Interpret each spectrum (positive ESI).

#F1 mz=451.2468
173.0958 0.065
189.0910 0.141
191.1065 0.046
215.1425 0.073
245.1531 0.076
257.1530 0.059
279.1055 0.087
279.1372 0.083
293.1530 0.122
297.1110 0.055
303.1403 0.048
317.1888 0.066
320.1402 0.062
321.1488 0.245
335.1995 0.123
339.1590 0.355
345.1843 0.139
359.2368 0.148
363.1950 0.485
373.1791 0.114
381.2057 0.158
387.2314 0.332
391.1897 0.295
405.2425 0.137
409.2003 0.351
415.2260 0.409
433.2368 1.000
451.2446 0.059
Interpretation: Composition C28H35O5+; not identified further. Retention time: 5.8 min.
Peak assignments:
451.2446 C28H35O5+ (precursor)
433.2368 C28H33O4+
415.2260 C28H31O3+
409.2003 C25H29O5+
405.2425 C27H33O3+
391.1897 C25H27O4+
387.2314 C27H31O2+
381.2057 C24H29O4+
373.1791 C25H25O3+
363.1950 C24H27O3+
359.2368 C26H31O+
345.1843 C24H25O2+
339.1590 C21H23O4+
335.1995 C23H27O2+
321.1488 C21H21O3+
317.1888 C23H25O+
297.1110 C18H17O4+
293.1530 C20H21O2+
279.1372 C19H19O2+
257.1530 C17H21O2+
245.1531 C16H21O2+
215.1425 C15H19O+
191.1065 C12H15O2+
189.0910 C12H13O2+
173.0958 C12H13O+

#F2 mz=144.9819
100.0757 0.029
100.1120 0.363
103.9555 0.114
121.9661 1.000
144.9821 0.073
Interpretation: Unassigned. Retention time: 6.2 min.

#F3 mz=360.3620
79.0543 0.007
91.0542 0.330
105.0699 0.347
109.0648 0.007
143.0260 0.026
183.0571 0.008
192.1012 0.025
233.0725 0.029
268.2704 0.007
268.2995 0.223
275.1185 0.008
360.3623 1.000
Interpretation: Cetalkonium, CCCCCCCCCCCCCCCC[N+](C)(C)Cc1ccccc1 or a close isomer (C25H46N, [M]+). Retention time: 6.4 min.
Candidates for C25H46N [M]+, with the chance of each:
Cetalkonium, CCCCCCCCCCCCCCCC[N+](C)(C)Cc1ccccc1: 0.90
none of these: 0.10
Peak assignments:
360.3623 C25H46N+ (precursor)
268.2995 C18H38N+
105.0699 C8H9+
91.0542 C7H7+

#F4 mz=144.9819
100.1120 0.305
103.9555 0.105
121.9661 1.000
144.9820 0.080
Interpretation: Unassigned. Retention time: 6.5 min.

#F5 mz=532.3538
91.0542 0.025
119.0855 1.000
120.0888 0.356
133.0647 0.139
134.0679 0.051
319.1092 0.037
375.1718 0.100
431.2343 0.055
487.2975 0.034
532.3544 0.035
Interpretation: Not annotated. Retention time: 6.5 min.

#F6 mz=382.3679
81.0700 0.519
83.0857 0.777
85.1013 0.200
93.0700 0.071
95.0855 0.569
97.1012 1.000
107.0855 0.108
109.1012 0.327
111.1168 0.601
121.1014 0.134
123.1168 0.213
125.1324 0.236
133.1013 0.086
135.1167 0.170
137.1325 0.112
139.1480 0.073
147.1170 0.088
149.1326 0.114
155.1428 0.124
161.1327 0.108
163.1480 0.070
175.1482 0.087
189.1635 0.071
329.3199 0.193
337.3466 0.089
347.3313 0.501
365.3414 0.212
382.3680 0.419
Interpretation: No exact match. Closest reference: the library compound, NCCCCCCCCCCCCCCCC(=O)C1CCCCC1 ([M+H]+ 338.3417), shifted by +44.0262 (+C2H4O). That gives C24H47NO2 ([M+H]+). The scaffold is a hypothesis. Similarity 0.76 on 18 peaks. Retention time: 6.8 min.
Peak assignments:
382.3680 C24H48NO2+ (precursor)
365.3414 C24H45O2+
347.3313 C24H43O+
163.1480 C12H19+
155.1428 C10H19O+
149.1326 C11H17+
135.1167 C10H15+
125.1324 C9H17+
123.1168 C9H15+
121.1014 C9H13+
111.1168 C8H15+
109.1012 C8H13+
107.0855 C8H11+
97.1012 C7H13+
95.0855 C7H11+
93.0700 C7H9+
85.1013 C6H13+
83.0857 C6H11+
81.0700 C6H9+

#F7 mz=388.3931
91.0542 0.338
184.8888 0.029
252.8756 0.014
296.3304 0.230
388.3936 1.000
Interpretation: N-Benzyldimethylstearyl ammonium, CCCCCCCCCCCCCCCCCC[N+](C)(C)Cc1ccccc1 or a close isomer (C27H50N, [M]+). Retention time: 6.9 min.
Candidates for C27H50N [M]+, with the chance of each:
N-Benzyldimethylstearyl ammonium, CCCCCCCCCCCCCCCCCC[N+](C)(C)Cc1ccccc1: 0.95
none of these: 0.05
Peak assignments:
388.3936 C27H50N+ (precursor)
296.3304 C20H42N+
91.0542 C7H7+

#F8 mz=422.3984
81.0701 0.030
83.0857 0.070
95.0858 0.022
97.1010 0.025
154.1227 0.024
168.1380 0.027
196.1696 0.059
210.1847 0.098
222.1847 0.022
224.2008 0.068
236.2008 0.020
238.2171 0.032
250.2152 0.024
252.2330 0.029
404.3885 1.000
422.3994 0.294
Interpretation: Composition C27H52NO2+; not identified further. Retention time: 7.5 min.
Peak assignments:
422.3994 C27H52NO2+ (precursor)
404.3885 C27H50NO+
224.2008 C14H26NO+
210.1847 C13H24NO+
196.1696 C12H22NO+
83.0857 C6H11+

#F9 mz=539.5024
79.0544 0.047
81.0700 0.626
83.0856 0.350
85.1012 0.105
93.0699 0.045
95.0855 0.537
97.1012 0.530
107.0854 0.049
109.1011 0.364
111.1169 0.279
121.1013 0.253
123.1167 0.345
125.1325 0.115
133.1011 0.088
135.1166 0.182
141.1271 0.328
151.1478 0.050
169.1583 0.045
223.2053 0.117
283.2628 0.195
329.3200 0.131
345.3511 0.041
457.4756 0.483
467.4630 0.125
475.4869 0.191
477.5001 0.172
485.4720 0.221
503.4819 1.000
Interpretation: Composition C34H67O4+; not identified further. Retention time: 8.1 min.
Peak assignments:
503.4819 C34H63O2+
485.4720 C34H61O+
477.5001 C33H65O+
475.4869 C33H63O+
467.4630 C34H59+
457.4756 C33H61+
283.2628 C18H35O2+
223.2053 C15H27O+
169.1583 C11H21O+
151.1478 C11H19+
141.1271 C9H17O+
135.1166 C10H15+
133.1011 C10H13+
125.1325 C9H17+
123.1167 C9H15+
121.1013 C9H13+
111.1169 C8H15+
109.1011 C8H13+
107.0854 C8H11+
97.1012 C7H13+
95.0855 C7H11+
93.0699 C7H9+
85.1012 C6H13+
83.0856 C6H11+
81.0700 C6H9+
79.0544 C6H7+

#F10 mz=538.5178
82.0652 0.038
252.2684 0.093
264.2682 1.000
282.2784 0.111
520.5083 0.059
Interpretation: Level 3: Cer 18:1;O2/16:0 | C34H67NO3 | [M+H]+. Retention time: 8.5 min.
Peak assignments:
520.5083 C34H66NO2+
282.2784 C18H36NO+
264.2682 C18H34N+
252.2684 C17H34N+

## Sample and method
Organism or sample type: Homo sapiens
MS platform: Q Exactive
Material: tooth powder
Method: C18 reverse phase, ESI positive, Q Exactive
Clinical group: no disease reported
Extract: methanol-water (1:1)
Study: phase2 1000 teeth
Repository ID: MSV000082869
